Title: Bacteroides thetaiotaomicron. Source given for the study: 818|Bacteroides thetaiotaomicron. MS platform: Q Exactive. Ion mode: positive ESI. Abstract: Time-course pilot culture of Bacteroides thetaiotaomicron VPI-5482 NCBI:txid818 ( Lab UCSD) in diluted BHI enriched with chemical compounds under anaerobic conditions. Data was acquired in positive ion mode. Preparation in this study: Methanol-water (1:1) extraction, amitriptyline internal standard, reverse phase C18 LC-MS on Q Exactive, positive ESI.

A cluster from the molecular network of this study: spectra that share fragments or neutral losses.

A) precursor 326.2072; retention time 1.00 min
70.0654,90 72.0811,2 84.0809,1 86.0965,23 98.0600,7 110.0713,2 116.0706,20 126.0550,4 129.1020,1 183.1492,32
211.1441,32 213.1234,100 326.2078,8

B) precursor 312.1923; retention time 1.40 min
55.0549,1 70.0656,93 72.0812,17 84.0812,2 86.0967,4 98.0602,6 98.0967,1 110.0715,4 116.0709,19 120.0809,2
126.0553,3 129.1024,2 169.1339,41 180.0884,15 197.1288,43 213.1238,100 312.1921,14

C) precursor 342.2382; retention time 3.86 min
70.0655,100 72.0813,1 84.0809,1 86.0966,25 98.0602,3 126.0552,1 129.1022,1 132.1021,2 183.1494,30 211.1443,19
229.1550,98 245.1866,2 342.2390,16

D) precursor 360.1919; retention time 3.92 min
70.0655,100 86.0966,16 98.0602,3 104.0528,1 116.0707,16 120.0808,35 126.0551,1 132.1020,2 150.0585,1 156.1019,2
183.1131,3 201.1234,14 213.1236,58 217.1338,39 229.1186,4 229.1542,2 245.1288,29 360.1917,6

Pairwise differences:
B to A: +14.0149, +CH2
B to D: +47.9996, +C4
A to C: +16.0311, +CH4

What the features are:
B: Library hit: Val-pro-pro; C15H25N3O4; [M+H]+; CC(C)C(N)C(=O)N1CCCC1C(=O)N1CCCC1C(=O)O. Belongs to Polypeptides.
A: B +CH2, so C16H27N3O4 as [M+H]+; structure inferred from the neighbour only. Probably one more CH2 (methylated form or homolog); the site is not known.
D: The ion is C19H26N3O4+. Class: Polypeptides. May be an in-source fragment.
C: Level 2: diprotin A | C17H31N3O4 | [M+H]+ | CCC(C)C(N)C(=O)N1CCCC1C(=O)NC(C(=O)O)C(C)CC No standard was run, so an isomer is possible.
